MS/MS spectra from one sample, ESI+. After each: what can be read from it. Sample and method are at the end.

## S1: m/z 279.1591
high (above 20% of base peak) at m/z 149.0236 [C8H5O3+].
mid (5-20%) at m/z 219.0589.
low (below 5%) at m/z 58.0741; 88.9364; 89.0214; 171.0483; 217.0040.
-> Ion C16H23O4+, likely [M+H]+ of C16H22O4; structure open. Class: Benzene and substituted derivatives. Observed at 0.1 min.
Possible structures for C16H22O4 [M+H]+ (probability): Dibutyl phthalate, CCCCOC(=O)c1ccccc1C(=O)OCCCC 35% | Diisobutyl phthalate, CC(C)COC(=O)c1ccccc1C(=O)OCC(C)C 7% | Octyl hydrogen phthalate, CCCCCCCCOC(=O)c1ccccc1C(=O)O 6% | not listed 52%

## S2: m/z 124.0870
high (above 20% of base peak) at m/z 83.0611 [C4H7N2+ (C2H3N lost)]; 96.0691; 97.0763 [C5H9N2+ (HCN lost)]; 124.0872 [C6H10N3+ precursor].
mid (5-20%) at m/z 81.0455 [C4H5N2+ (C2H5N lost)]; 82.0528; 93.0456 [C5H5N2+ (CH5N lost)]; 95.0500; 95.0607 [C5H7N2+ (CH3N lost)]; 107.0613 [C6H7N2+ (NH3 lost)]; 109.0638.
low (below 5%) at m/z 80.0500; 96.0451; 105.0456.
-> The ion is C6H10N3+. Observed at 0.6 min.

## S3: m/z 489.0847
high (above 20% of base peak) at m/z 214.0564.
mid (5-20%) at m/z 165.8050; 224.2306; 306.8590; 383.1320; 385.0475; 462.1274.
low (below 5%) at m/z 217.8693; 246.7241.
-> Unknown. Observed at 0.6 min.

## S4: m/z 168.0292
high (above 20% of base peak) at m/z 96.0447 [C5H6NO+ (C2O3 lost)]; 124.0395 [C6H6NO2+ (CO2 lost)].
mid (5-20%) at m/z 80.0502 [C5H6N+ (C2O4 lost)]; 112.0396 [C5H6NO2+ (C2O2 lost)]; 140.0344 [C6H6NO3+ (CO lost)].
low (below 5%) at m/z 78.0346 [C5H4N+ (C2H2O4 lost)]; 91.9565; 97.0484; 122.0247 [C6H4NO2+ (CH2O2 lost)]; 150.0190 [C7H4NO3+ (H2O lost)].
-> Neutral formula C7H5NO4 ([M+H]+); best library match quinolinic acid, SMILES O=C(O)c1cccnc1C(=O)O. Class: Organoheterocyclic compounds > Pyridines and derivatives. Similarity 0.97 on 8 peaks. Observed at 1.5 min.

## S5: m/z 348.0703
high (above 20% of base peak) at m/z 136.0621 [C5H6N5+ protonated adenine].
mid (5-20%) at m/z 80.1112; 97.0292 [C5H5O2+]; 98.0253; 206.0458.
low (below 5%) at m/z 86.8904; 90.0772; 117.9694 [C2HNO3P+].
-> Best structure, with high confidence: adenosine 5'-monophosphate, Nc1ncnc2c1ncn2C1OC(COP(=O)(O)O)C(O)C1O (C10H14N5O7P, [M+H]+). Class: Purine nucleotides. Observed at 1.7 min.
Possible structures for C10H14N5O7P [M+H]+ (probability): adenosine 5'-monophosphate, Nc1ncnc2c1ncn2C1OC(COP(=O)(O)O)C(O)C1O 97% | not listed 3%

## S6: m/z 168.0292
high (above 20% of base peak) at m/z 96.0453 [C5H6NO+ (C2O3 lost)]; 124.0395 [C6H6NO2+ (CO2 lost)].
mid (5-20%) at m/z 80.0502 [C5H6N+ (C2O4 lost)]; 112.0395 [C5H6NO2+ (C2O2 lost)]; 140.0344 [C6H6NO3+ (CO lost)].
low (below 5%) at m/z 97.0486; 150.0187 [C7H4NO3+ (H2O lost)].
-> Putatively quinolinic acid (C7H5NO4, [M+H]+): O=C(O)c1cccnc1C(=O)O. Compound class: Organoheterocyclic compounds > Pyridines and derivatives. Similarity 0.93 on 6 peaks. Observed at 1.7 min.

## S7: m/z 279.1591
high (above 20% of base peak) at m/z 149.0235 [C8H5O3+].
mid (5-20%) at m/z 84.0451; 140.0029; 219.0588.
low (below 5%) at m/z 57.0043; 62.9643; 139.0170; 142.8167; 262.9987.
-> Ion C16H23O4+, likely [M+H]+ of C16H22O4; structure open. Class: Benzene and substituted derivatives. Observed at 1.8 min.
Possible structures for C16H22O4 [M+H]+ (probability): Diisobutyl phthalate, CC(C)COC(=O)c1ccccc1C(=O)OCC(C)C 30% | Octyl hydrogen phthalate, CCCCCCCCOC(=O)c1ccccc1C(=O)O 6% | Dibutyl phthalate, CCCCOC(=O)c1ccccc1C(=O)OCCCC 6% | not listed 58%

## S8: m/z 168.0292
high (above 20% of base peak) at m/z 96.0447 [C5H6NO+ (C2O3 lost)]; 124.0395 [C6H6NO2+ (CO2 lost)].
mid (5-20%) at m/z 112.0395 [C5H6NO2+ (C2O2 lost)]; 140.0345 [C6H6NO3+ (CO lost)].
low (below 5%) at m/z 78.0344 [C5H4N+ (C2H2O4 lost)]; 80.0502 [C5H6N+ (C2O4 lost)]; 119.9513; 122.0246 [C6H4NO2+ (CH2O2 lost)]; 150.0199 [C7H4NO3+ (H2O lost)].
-> Putatively quinolinic acid (C7H5NO4, [M+H]+): O=C(O)c1cccnc1C(=O)O No standard was run, so an isomer is possible. Belongs to Pyridines and derivatives. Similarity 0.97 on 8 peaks. Observed at 1.8 min.

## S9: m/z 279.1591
high (above 20% of base peak) at m/z 149.0235 [C8H5O3+].
mid (5-20%) at m/z 52.0065; 74.0492; 80.9120; 91.8581; 99.9513; 136.9969; 150.8779; 252.0122.
low (below 5%) at m/z 50.9693; 58.0696.
-> Ion C16H23O4+, likely [M+H]+ of C16H22O4; structure open. Class: Benzene and substituted derivatives. Observed at 2.1 min.
Possible structures for C16H22O4 [M+H]+ (probability): Diisobutyl phthalate, CC(C)COC(=O)c1ccccc1C(=O)OCC(C)C 25% | Dibutyl phthalate, CCCCOC(=O)c1ccccc1C(=O)OCCCC 7% | Octyl hydrogen phthalate, CCCCCCCCOC(=O)c1ccccc1C(=O)O 6% | not listed 62%

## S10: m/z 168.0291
high (above 20% of base peak) at m/z 96.0447 [C5H6NO+ (C2O3 lost)]; 124.0395 [C6H6NO2+ (CO2 lost)].
mid (5-20%) at m/z 80.0502 [C5H6N+ (C2O4 lost)]; 112.0396 [C5H6NO2+ (C2O2 lost)]; 140.0354 [C6H6NO3+ (CO lost)].
low (below 5%) at m/z 78.0345 [C5H4N+ (C2H2O4 lost)]; 91.9563; 95.0048; 105.9352; 119.9512; 122.0508; 150.0196 [C7H4NO3+ (H2O lost)]; 151.0260.
-> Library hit: quinolinic acid; C7H5NO4; [M+H]+; O=C(O)c1cccnc1C(=O)O. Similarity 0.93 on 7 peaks. Observed at 2.2 min.

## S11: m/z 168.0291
high (above 20% of base peak) at m/z 96.0446 [C5H6NO+ (C2O3 lost)]; 124.0396 [C6H6NO2+ (CO2 lost)].
mid (5-20%) at m/z 80.0500 [C5H6N+ (C2O4 lost)]; 112.0402 [C5H6NO2+ (C2O2 lost)]; 140.0354 [C6H6NO3+ (CO lost)].
low (below 5%) at m/z 62.0397; 78.0344 [C5H4N+ (C2H2O4 lost)]; 87.0754; 91.9562; 107.1057; 150.0194 [C7H4NO3+ (H2O lost)].
-> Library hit: quinolinic acid; C7H5NO4; [M+H]+; O=C(O)c1cccnc1C(=O)O. (Pyridines and derivatives). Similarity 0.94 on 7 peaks. Observed at 2.3 min.

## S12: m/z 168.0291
high (above 20% of base peak) at m/z 96.0452 [C5H6NO+ (C2O3 lost)]; 124.0395 [C6H6NO2+ (CO2 lost)].
mid (5-20%) at m/z 91.9563; 112.0403 [C5H6NO2+ (C2O2 lost)]; 140.0349 [C6H6NO3+ (CO lost)].
low (below 5%) at m/z 70.9269; 78.0345 [C5H4N+ (C2H2O4 lost)]; 80.0501 [C5H6N+ (C2O4 lost)]; 97.9268; 112.0363; 119.9514; 122.0245 [C6H4NO2+ (CH2O2 lost)]; 130.9825; 150.0200 [C7H4NO3+ (H2O lost)]; 156.0380.
-> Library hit: quinolinic acid; C7H5NO4; [M+H]+; O=C(O)c1cccnc1C(=O)O. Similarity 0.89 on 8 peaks. Observed at 2.4 min.

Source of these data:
Acquired on: Thermo Fusion
Run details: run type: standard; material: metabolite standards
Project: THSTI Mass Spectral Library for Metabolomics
